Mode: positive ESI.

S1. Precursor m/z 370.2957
60.0812 [14] = C3H10N+; 85.0285 [100] = C4H5O2+; 96.8669 [3]; 102.0688 [3]; 252.9290 [4]; 353.2493 [7]; 370.2950 [41] = C21H40NO4+ (precursor)
Interpretation: Ion formula C21H40NO4+; adduct and structure open. It comes off at 5.6 min.

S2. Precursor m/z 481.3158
166.8747 [7]; 166.8888 [7]; 199.1486 [8] = C15H19+; 251.1797 [8] = C19H23+; 269.1883 [24]; 287.1994 [100] = C19H27O2+; 305.2108 [34] = C19H29O3+; 306.8556 [7]; 463.3034 [9] = C27H43O6+; 481.3109 [33] = C27H45O7+ (precursor)
Interpretation: C27H45O7+; most likely C27H44O7 as [M+H]+. No structure assigned. It comes off at 3.9 min.

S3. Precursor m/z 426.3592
60.0813 [11] = C3H10N+; 85.0285 [100] = C4H5O2+; 121.1013 [6] = C9H13+; 151.0754 [12] = C9H11O2+; 191.1068 [4]; 426.3572 [44] = C25H48NO4+ (precursor)
Interpretation: Ion formula C25H48NO4+; adduct and structure open. Class: Fatty Acyls. It comes off at 7.0 min.

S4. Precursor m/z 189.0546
105.0698 [4] = C8H9+; 129.0702 [3]; 133.0653 [4] = C9H9O+; 143.0860 [5]; 146.0602 [4]; 147.0438 [28] = C9H7O2+; 148.0387 [5]; 161.0599 [20] = C10H9O2+; 161.0961 [6]; 189.0544 [100] = C11H9O3+ (precursor)
Interpretation: Ion formula C11H9O3+; adduct and structure open. It comes off at 3.3 min.

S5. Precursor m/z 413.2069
72.0810 [6]; 145.0284 [27] = C9H5O2+; 177.0545 [100] = C10H9O3+; 178.0583 [5]; 220.1336 [12] = C13H18NO2+; 237.1593 [32] = C13H21N2O2+
Interpretation: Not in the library, but it fragments like Diferuloyl putrescine (COc1cc(C=CC(=O)NCCCCNC(=O)C=Cc2ccc(O)c(OC)c2)ccc1O) offset by -27.9949 = -CO. (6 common, 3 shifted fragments) So [M+H]+ of C23H28N2O5. The link is tentative. It comes off at 3.6 min.

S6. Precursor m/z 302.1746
55.0549 [7] = C4H7+; 83.0494 [10] = C5H7O+; 84.0811 [9] = C5H10N+; 93.0699 [5] = C7H9+; 100.0758 [7] = C5H10NO+; 121.0648 [100] = C8H9O+; 138.0913 [20] = C8H12NO+; 164.0712 [5] = C9H10NO2+; 180.1019 [10] = C10H14NO2+; 302.1758 [8] = C18H24NO3+ (precursor)
Interpretation: Ion formula C18H24NO3+; adduct and structure open. Class: Phenols. It comes off at 3.1 min.

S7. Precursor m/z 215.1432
74.0970 [8]; 84.9600 [8]; 135.0804 [10] = C9H11O+; 145.1013 [9] = C11H13+; 159.0806 [64] = C11H11O+; 173.0964 [28] = C12H13O+; 176.9387 [8]; 187.1483 [8] = C14H19+; 197.1333 [19] = C15H17+; 215.1433 [100] = C15H19O+ (precursor)
Interpretation: Ion formula C15H19O+; adduct and structure open. It comes off at 2.9 min.

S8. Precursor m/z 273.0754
95.0489 [17] = C6H7O+; 107.0490 [22] = C7H7O+; 123.0440 [100] = C7H7O2+; 145.1009 [6]; 151.0390 [28] = C8H7O3+; 153.0182 [6] = C7H5O4+; 179.0337 [47] = C9H7O4+; 227.0703 [22] = C14H11O3+; 255.0650 [34] = C15H11O4+; 273.0753 [81] = C15H13O5+ (precursor)
Interpretation: C15H13O5+; most likely C15H12O5 as [M+H]+. No structure assigned. It comes off at 4.0 min.
Structure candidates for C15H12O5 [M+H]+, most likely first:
BIDD:ER0071, O=C1c2c(O)cc(O)cc2OCC1c1ccc(O)cc1, p=52%
6-Hydroxydihydrodaidzein, O=C1c2cc(O)c(O)cc2OCC1c1ccc(O)cc1, p=18%
8-Hydroxydihydrodaidzein, O=C1c2ccc(O)c(O)c2OCC1c1ccc(O)cc1, p=5%
7,8-dihydroxy-3-(4-hydroxyphenyl)-3,4-dihydrochromen-2-one, O=C1Oc2c(ccc(O)c2O)CC1c1ccc(O)cc1, p=4%
not listed, p=21%

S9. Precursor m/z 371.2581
95.0856 [20] = C7H11+; 107.0853 [20] = C8H11+; 123.0804 [12]; 143.0862 [10] = C11H11+; 157.1013 [12] = C12H13+; 159.1167 [18] = C12H15+; 183.1168 [10] = C14H15+; 211.1479 [21] = C16H19+; 335.2353 [22] = C24H31O+; 353.2472 [100] = C24H33O2+
Interpretation: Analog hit: cholic acid | CC(CCC(=O)O)C1CCC2C3C(O)CC4CC(O)CCC4(C)C3CC(O)C12C | [M+H-2H2O]+ | delta -2.0157 | -H2. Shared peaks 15, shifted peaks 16. Ion formula C24H35O3+. The link is tentative. It comes off at 3.7 min.

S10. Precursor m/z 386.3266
60.0811 [14] = C3H10N+; 85.0285 [100] = C4H5O2+; 143.0502 [4]; 329.1356 [3]; 386.3246 [38] = C22H44NO4+ (precursor)
Interpretation: Ion formula C22H44NO4+; adduct and structure open. Class: Fatty Acyls. It comes off at 6.3 min.

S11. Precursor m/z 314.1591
55.0547 [14] = C4H7+; 67.0194 [6]; 83.0855 [48] = C6H11+; 107.0496 [8] = C7H7O+; 123.0797 [6] = C8H11O+; 126.0914 [100] = C7H12NO+; 133.1018 [6] = C10H13+; 201.2568 [6]; 236.1269 [8]; 296.1495 [8] = C15H22NO5+
Interpretation: Ion formula C15H24NO6+; adduct and structure open. Class: Carboxylic acids and derivatives. It comes off at 3.3 min.

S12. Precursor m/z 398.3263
60.0812 [12] = C3H10N+; 85.0284 [100] = C4H5O2+; 398.3263 [44] = C23H44NO4+ (precursor)
Interpretation: acylcarnitine; CAR 16:1; C23H43NO4; [M+H]+. It comes off at 6.3 min.

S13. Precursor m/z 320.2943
58.0657 [9] = C3H8N+; 74.8956 [3]; 74.9990 [3]; 91.0541 [45] = C7H7+; 110.1417 [3]; 137.0594 [6]; 163.0758 [4]; 228.2317 [17] = C14H30NO+; 269.7898 [3]; 320.2942 [100] = C21H38NO+ (precursor)
Interpretation: C21H38NO+; most likely C21H38NO as [M]+. No structure assigned. Class: Benzene and substituted derivatives. It comes off at 4.5 min.
Structure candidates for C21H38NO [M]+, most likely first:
benzyl-(12-hydroxydodecyl)-dimethylazanium, C[N+](C)(CCCCCCCCCCCCO)Cc1ccccc1, p=48%
benzyl-(2-hydroxydodecyl)-dimethylazanium, CCCCCCCCCCC(O)C[N+](C)(C)Cc1ccccc1, p=12%
benzyl-(11-hydroxydodecyl)-dimethylazanium, CC(O)CCCCCCCCCC[N+](C)(C)Cc1ccccc1, p=10%
not listed, p=30%

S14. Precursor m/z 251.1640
81.0701 [31] = C6H9+; 93.0699 [28] = C7H9+; 95.0856 [28] = C7H11+; 107.0853 [37] = C8H11+; 109.0648 [34] = C7H9O+; 145.1013 [27] = C11H13+; 191.1429 [31] = C13H19O+; 207.1380 [39]; 233.1527 [34] = C15H21O2+; 251.1634 [100] = C15H23O3+ (precursor)
Interpretation: Level 3: related to the [M+H-H2O]+ ion of artemisinin, CC1CCC2C(C)C(=O)OC3OC4(C)CCC1C32OO4, with +H2 -O (-13.9793 Da). (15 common, 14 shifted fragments) Ion formula C15H23O3+. The formula is firmer than the structure. It comes off at 2.3 min.

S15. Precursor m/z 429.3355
95.0855 [100] = C7H11+; 107.0858 [50] = C8H11+; 109.1017 [38] = C8H13+; 133.1009 [51] = C10H13+; 147.1176 [37] = C11H15+; 161.1324 [56] = C12H17+; 173.1330 [57] = C13H17+; 185.1330 [47] = C14H17+; 228.0479 [47]; 327.1188 [65]
Interpretation: Ion formula C28H45O3+; adduct and structure open. It comes off at 4.8 min.
Structure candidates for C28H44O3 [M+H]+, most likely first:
CC(C)C1=C2C3CCC4C(C)(CCC5C(C)C(O)CCC54C)C3CCC2(CO)CC1=O, p=10%
not listed, p=90%

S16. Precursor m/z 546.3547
85.0179 [8]; 86.0963 [11] = C5H12N+; 104.1069 [82] = C5H14NO+; 153.1398 [7]; 184.0729 [100] = C5H15NO4P+; 197.0856 [8]; 229.7335 [7]
Interpretation: lysophosphatidylcholine; LPC 20:3; C28H52NO7P; [M+H]+. It comes off at 6.3 min.

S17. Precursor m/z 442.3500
69.0701 [6] = C5H9+; 81.0697 [3]; 83.0859 [3]; 85.0284 [35] = C4H5O2+; 95.0854 [6] = C7H11+; 107.0853 [3]; 109.1010 [5] = C8H13+; 121.1008 [3]; 144.1019 [100] = C7H14NO2+; 442.3509 [33] = C25H48NO5+ (precursor)
Interpretation: Lipid CAR 18:1;O (C25H47NO5, [M+H]+); chains and positions are not fixed. It comes off at 5.3 min.

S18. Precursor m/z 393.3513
95.0854 [37] = C7H11+; 107.0856 [17] = C8H11+; 109.1012 [31] = C8H13+; 121.1007 [16] = C9H13+; 163.1483 [24] = C12H19+; 175.1479 [11] = C13H19+; 177.1640 [19] = C13H21+; 201.1635 [18] = C15H21+; 215.1800 [11] = C16H23+; 393.3515 [100] = C29H45+ (precursor)
Interpretation: Ion formula C29H45+; adduct and structure open. It comes off at 8.0 min.

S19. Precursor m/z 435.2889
95.0856 [26] = C7H11+; 119.0855 [27] = C9H11+; 133.1008 [29] = C10H13+; 145.1010 [23] = C11H13+; 157.1013 [32] = C12H13+; 159.1165 [26] = C12H15+; 161.1320 [29] = C12H17+; 173.1325 [23] = C13H17+; 185.1327 [23] = C14H17+; 435.2891 [100] = C29H39O3+ (precursor)
Interpretation: The ion is best explained as C29H39O3+. It comes off at 4.2 min.

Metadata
Species: Mus musculus
Instrument: Q Exactive
Latitude and longitude as deposited: 42.06 N, 87.67 W
Method: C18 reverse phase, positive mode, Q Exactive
Extract: methanol-water (1:1)
Sleep: sleep deprivation
Strain: C57BL/6N
Treatment: BBS (control)
Time: pre sleep deprivation
Material: stool
Dataset: ONR Primary - Stool
